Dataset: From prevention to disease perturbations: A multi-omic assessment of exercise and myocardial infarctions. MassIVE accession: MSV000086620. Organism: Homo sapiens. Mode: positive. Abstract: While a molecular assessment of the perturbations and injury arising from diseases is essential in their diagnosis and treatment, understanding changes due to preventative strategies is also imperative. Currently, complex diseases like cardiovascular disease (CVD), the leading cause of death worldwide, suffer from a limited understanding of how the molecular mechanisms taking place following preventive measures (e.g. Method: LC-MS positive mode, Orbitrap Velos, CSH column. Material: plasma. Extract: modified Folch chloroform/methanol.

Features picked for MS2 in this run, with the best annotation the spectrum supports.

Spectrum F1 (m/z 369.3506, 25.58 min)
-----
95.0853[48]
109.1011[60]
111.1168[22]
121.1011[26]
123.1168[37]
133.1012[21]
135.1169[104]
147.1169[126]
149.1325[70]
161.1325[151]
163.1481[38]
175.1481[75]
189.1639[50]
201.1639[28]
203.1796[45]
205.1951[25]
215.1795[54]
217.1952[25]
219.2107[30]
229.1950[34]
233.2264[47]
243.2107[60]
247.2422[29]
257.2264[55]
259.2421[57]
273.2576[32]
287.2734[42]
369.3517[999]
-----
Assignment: Composition C27H45+; not identified further. Likely class: Steroids and steroid derivatives.
Annotated peaks: 95.0853: C7H11+ | 109.1011: C8H13+ | 111.1168: C8H15+ | 121.1011: C9H13+ | 123.1168: C9H15+ | 133.1012: C10H13+ | 135.1169: C10H15+ | 147.1169: C11H15+ | 149.1325: C11H17+ | 161.1325: C12H17+ | 163.1481: C12H19+ | 175.1481: C13H19+ (loss of C14H26) | 189.1639: C14H21+ (loss of C13H24) | 201.1639: C15H21+ (loss of C12H24) | 203.1796: C15H23+ (loss of C12H22) | 205.1951: C15H25+ (loss of C12H20) | 215.1795: C16H23+ (loss of C11H22) | 217.1952: C16H25+ (loss of C11H20) | 219.2107: C16H27+ (loss of C11H18) | 229.1950: C17H25+ (loss of C10H20) | 233.2264: C17H29+ (loss of C10H16) | 243.2107: C18H27+ (loss of C9H18) | 247.2422: C18H31+ (loss of C9H14) | 257.2264: C19H29+ (loss of C8H16) | 259.2421: C19H31+ (loss of C8H14) | 273.2576: C20H33+ (loss of C7H12) | 287.2734: C21H35+ (loss of C6H10) | 369.3517: C27H45+ (precursor)

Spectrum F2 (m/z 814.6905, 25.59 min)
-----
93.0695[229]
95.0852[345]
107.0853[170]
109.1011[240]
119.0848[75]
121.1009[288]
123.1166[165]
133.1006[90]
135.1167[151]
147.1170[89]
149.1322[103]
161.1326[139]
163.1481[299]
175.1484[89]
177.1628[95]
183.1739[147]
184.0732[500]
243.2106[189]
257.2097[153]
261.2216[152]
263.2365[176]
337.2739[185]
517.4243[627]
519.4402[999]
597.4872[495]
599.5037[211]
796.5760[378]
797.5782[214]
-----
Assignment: [M+NH4]+ of TG 48:5, C51H88O6 (rule-based lipid annotation).
Annotated peaks: 93.0695: C7H9+ | 95.0852: C7H11+ | 107.0853: C8H11+ | 109.1011: C8H13+ | 119.0848: C9H11+ | 121.1009: C9H13+ | 123.1166: C9H15+ | 133.1006: C10H13+ | 135.1167: C10H15+ | 147.1170: C11H15+ | 149.1322: C11H17+ | 161.1326: C12H17+ | 163.1481: C12H19+ | 175.1484: C13H19+ | 177.1628: C13H21+ | 183.1739: C12H23O+ | 243.2106: C18H27+ | 257.2097: C15H29O3+ | 261.2216: C18H29O+ | 263.2365: C18H31O+ | 337.2739: C21H37O3+ | 517.4243: C33H57O4+ | 519.4402: C33H59O4+ | 597.4872: C39H65O4+ | 599.5037: C39H67O4+

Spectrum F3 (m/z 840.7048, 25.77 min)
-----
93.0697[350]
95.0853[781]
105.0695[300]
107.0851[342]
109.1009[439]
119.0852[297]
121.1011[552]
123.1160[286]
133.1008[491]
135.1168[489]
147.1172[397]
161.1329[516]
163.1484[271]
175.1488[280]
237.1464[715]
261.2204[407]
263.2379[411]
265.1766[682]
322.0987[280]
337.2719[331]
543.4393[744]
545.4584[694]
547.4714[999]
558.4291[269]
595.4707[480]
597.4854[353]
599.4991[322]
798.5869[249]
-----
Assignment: Composition C53H94NO6+; not identified further. Likely class: Glycerolipids.
Annotated peaks: 93.0697: C7H9+ | 95.0853: C7H11+ | 105.0695: C8H9+ | 107.0851: C8H11+ | 109.1009: C8H13+ | 119.0852: C9H11+ | 121.1011: C9H13+ | 123.1160: C9H15+ | 133.1008: C10H13+ | 135.1168: C10H15+ | 147.1172: C11H15+ | 161.1329: C12H17+ | 163.1484: C12H19+ | 175.1488: C13H19+ | 261.2204: C18H29O+ | 263.2379: C18H31O+ | 337.2719: C21H37O3+ | 543.4393: C35H59O4+ | 545.4584: C35H61O4+ | 547.4714: C35H63O4+ | 558.4291: C35H58O5+• | 595.4707: C39H63O4+ | 597.4854: C39H65O4+

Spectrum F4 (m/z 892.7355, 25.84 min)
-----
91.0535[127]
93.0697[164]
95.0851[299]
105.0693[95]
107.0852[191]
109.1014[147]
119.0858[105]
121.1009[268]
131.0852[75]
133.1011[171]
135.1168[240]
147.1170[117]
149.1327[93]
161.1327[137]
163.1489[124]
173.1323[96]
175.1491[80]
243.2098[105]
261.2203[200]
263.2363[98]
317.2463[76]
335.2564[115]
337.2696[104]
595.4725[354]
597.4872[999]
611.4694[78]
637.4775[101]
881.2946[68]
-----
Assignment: [M+NH4]+ of TG 54:8, C57H94O6 (rule-based lipid annotation). Only the total of carbons and double bonds is known.
Annotated peaks: 91.0535: C7H7+ | 93.0697: C7H9+ | 95.0851: C7H11+ | 105.0693: C8H9+ | 107.0852: C8H11+ | 109.1014: C8H13+ | 119.0858: C9H11+ | 121.1009: C9H13+ | 131.0852: C10H11+ | 133.1011: C10H13+ | 135.1168: C10H15+ | 147.1170: C11H15+ | 149.1327: C11H17+ | 161.1327: C12H17+ | 163.1489: C12H19+ | 173.1323: C13H17+ | 243.2098: C18H27+ | 261.2203: C18H29O+ | 263.2363: C18H31O+ | 317.2463: C21H33O2+ | 335.2564: C21H35O3+ | 595.4725: C39H63O4+ | 597.4872: C39H65O4+

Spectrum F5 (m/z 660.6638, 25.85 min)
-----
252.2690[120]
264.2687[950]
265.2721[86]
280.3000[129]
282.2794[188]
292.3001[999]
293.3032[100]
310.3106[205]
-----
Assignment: ceramide; Cer 44:1;O2; C44H87NO3; [M+H-H2O]+. Sum composition; the individual chains are not resolved.
Annotated peaks: 252.2690: C17H34N+ | 264.2687: C18H34N+ | 280.3000: C19H38N+ | 282.2794: C18H36NO+ | 292.3001: C20H38N+ | 310.3106: C20H40NO+

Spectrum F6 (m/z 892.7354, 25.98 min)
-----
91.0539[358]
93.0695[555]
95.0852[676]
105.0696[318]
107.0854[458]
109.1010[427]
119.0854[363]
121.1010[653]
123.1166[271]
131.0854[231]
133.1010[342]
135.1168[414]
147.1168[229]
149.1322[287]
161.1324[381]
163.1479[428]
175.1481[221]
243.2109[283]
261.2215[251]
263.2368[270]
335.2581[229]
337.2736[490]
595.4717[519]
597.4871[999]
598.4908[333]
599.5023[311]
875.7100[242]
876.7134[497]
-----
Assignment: triacylglycerol; TG 54:8; C57H94O6; [M+NH4]+.
Annotated peaks: 91.0539: C7H7+ | 93.0695: C7H9+ | 95.0852: C7H11+ | 105.0696: C8H9+ | 107.0854: C8H11+ | 109.1010: C8H13+ | 119.0854: C9H11+ | 121.1010: C9H13+ | 123.1166: C9H15+ | 131.0854: C10H11+ | 133.1010: C10H13+ | 135.1168: C10H15+ | 147.1168: C11H15+ | 149.1322: C11H17+ | 161.1324: C12H17+ | 163.1479: C12H19+ | 175.1481: C13H19+ | 243.2109: C18H27+ | 261.2215: C18H29O+ | 263.2368: C18H31O+ | 335.2581: C21H35O3+ | 337.2736: C21H37O3+ | 595.4717: C39H63O4+ | 597.4871: C39H65O4+ | 599.5023: C39H67O4+ | 875.7100: C57H95O6+ (loss of NH3)

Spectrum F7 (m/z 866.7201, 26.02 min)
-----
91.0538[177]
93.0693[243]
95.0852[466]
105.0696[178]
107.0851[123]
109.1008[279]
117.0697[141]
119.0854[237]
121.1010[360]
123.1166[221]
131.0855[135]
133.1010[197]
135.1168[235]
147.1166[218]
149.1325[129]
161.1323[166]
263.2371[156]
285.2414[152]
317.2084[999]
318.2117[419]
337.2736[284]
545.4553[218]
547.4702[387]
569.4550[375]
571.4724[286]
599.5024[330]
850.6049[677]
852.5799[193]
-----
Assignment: triacylglycerol; TG 52:7; C55H92O6; [M+NH4]+.
Annotated peaks: 91.0538: C7H7+ | 93.0693: C7H9+ | 95.0852: C7H11+ | 105.0696: C8H9+ | 107.0851: C8H11+ | 109.1008: C8H13+ | 117.0697: C9H9+ | 119.0854: C9H11+ | 121.1010: C9H13+ | 123.1166: C9H15+ | 131.0855: C10H11+ | 133.1010: C10H13+ | 135.1168: C10H15+ | 147.1166: C11H15+ | 149.1325: C11H17+ | 161.1323: C12H17+ | 263.2371: C18H31O+ | 285.2414: C17H33O3+ | 337.2736: C21H37O3+ | 545.4553: C35H61O4+ | 547.4702: C35H63O4+ | 569.4550: C37H61O4+ | 571.4724: C37H63O4+ | 599.5024: C39H67O4+

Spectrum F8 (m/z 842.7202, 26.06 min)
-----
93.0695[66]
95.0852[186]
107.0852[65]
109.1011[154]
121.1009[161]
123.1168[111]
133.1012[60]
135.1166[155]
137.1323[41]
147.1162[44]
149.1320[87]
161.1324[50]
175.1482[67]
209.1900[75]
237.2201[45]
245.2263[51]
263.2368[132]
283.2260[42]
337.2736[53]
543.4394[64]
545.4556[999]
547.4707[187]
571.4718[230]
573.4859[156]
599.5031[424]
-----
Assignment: Lipid: TG 50:5 (C53H92O6, [M+NH4]+).
Annotated peaks: 93.0695: C7H9+ | 95.0852: C7H11+ | 107.0852: C8H11+ | 109.1011: C8H13+ | 121.1009: C9H13+ | 123.1168: C9H15+ | 133.1012: C10H13+ | 135.1166: C10H15+ | 137.1323: C10H17+ | 147.1162: C11H15+ | 149.1320: C11H17+ | 161.1324: C12H17+ | 175.1482: C13H19+ | 209.1900: C14H25O+ | 237.2201: C16H29O+ | 245.2263: C18H29+ | 263.2368: C18H31O+ | 283.2260: C17H31O3+ | 337.2736: C21H37O3+ | 543.4394: C35H59O4+ | 545.4556: C35H61O4+ | 547.4707: C35H63O4+ | 571.4718: C37H63O4+ | 573.4859: C37H65O4+ | 599.5031: C39H67O4+

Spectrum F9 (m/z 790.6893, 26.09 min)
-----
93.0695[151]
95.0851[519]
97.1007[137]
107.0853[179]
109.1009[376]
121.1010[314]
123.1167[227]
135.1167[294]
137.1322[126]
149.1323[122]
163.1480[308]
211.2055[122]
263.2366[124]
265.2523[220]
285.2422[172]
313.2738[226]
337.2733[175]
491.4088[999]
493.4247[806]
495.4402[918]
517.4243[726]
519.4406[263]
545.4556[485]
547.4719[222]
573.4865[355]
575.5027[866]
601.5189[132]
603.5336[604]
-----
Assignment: triacylglycerol; TG 46:3; C49H88O6; [M+NH4]+.
Annotated peaks: 93.0695: C7H9+ | 95.0851: C7H11+ | 97.1007: C7H13+ | 107.0853: C8H11+ | 109.1009: C8H13+ | 121.1010: C9H13+ | 123.1167: C9H15+ | 135.1167: C10H15+ | 137.1322: C10H17+ | 149.1323: C11H17+ | 163.1480: C12H19+ | 211.2055: C14H27O+ | 263.2366: C18H31O+ | 265.2523: C18H33O+ | 285.2422: C17H33O3+ | 313.2738: C19H37O3+ | 337.2733: C21H37O3+ | 491.4088: C31H55O4+ | 493.4247: C31H57O4+ | 495.4402: C31H59O4+ | 517.4243: C33H57O4+ | 519.4406: C33H59O4+ | 545.4556: C35H61O4+ | 547.4719: C35H63O4+ | 573.4865: C37H65O4+ | 575.5027: C37H67O4+ | 601.5189: C39H69O4+ (loss of C10H23NO2) | 603.5336: C39H71O4+ (loss of C10H21NO2)

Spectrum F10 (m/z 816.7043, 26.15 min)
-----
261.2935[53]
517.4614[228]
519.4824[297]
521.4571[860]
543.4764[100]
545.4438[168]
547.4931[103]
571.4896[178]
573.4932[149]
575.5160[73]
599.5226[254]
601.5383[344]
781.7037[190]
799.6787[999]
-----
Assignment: Likely formula C51H90O6 ([M+NH4]+, ion C51H94NO6+).
Annotated peaks: 517.4614: C34H61O3+ | 521.4571: C33H61O4+ | 543.4764: C36H63O3+ | 545.4438: C34H59NO4+• | 547.4931: C32H67O6+ | 599.5226: C36H71O6+ | 601.5383: C36H73O6+ | 799.6787: C51H91O6+ (loss of NH3)

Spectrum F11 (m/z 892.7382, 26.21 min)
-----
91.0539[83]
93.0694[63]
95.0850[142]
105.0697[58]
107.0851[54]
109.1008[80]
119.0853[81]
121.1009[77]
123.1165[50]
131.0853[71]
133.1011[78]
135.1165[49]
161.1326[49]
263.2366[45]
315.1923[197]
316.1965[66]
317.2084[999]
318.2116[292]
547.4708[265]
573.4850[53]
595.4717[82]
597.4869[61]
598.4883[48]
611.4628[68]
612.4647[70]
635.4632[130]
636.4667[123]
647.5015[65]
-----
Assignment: Level 3: TG 54:8 | C57H94O6 | [M+NH4]+.
Annotated peaks: 91.0539: C7H7+ | 93.0694: C7H9+ | 95.0850: C7H11+ | 105.0697: C8H9+ | 107.0851: C8H11+ | 109.1008: C8H13+ | 119.0853: C9H11+ | 121.1009: C9H13+ | 123.1165: C9H15+ | 131.0853: C10H11+ | 133.1011: C10H13+ | 135.1165: C10H15+ | 161.1326: C12H17+ | 263.2366: C18H31O+ | 547.4708: C35H63O4+ | 573.4850: C37H65O4+ | 595.4717: C39H63O4+ | 597.4869: C39H65O4+ | 647.5015: C43H67O4+

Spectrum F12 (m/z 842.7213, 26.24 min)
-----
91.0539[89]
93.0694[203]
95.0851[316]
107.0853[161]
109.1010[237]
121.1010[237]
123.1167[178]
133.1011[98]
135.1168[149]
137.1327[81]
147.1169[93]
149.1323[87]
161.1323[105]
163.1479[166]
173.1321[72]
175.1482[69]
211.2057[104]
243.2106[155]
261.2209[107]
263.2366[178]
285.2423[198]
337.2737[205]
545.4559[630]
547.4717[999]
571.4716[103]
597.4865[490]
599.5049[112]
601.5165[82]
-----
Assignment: [M+NH4]+ of TG 50:5, C53H92O6 (rule-based lipid annotation). Only the total of carbons and double bonds is known.
Annotated peaks: 91.0539: C7H7+ | 93.0694: C7H9+ | 95.0851: C7H11+ | 107.0853: C8H11+ | 109.1010: C8H13+ | 121.1010: C9H13+ | 123.1167: C9H15+ | 133.1011: C10H13+ | 135.1168: C10H15+ | 137.1327: C10H17+ | 147.1169: C11H15+ | 149.1323: C11H17+ | 161.1323: C12H17+ | 163.1479: C12H19+ | 173.1321: C13H17+ | 175.1482: C13H19+ | 211.2057: C14H27O+ | 243.2106: C18H27+ | 261.2209: C18H29O+ | 263.2366: C18H31O+ | 285.2423: C17H33O3+ | 337.2737: C21H37O3+ | 545.4559: C35H61O4+ | 547.4717: C35H63O4+ | 571.4716: C37H63O4+ | 597.4865: C39H65O4+ | 599.5049: C39H67O4+ | 601.5165: C39H69O4+
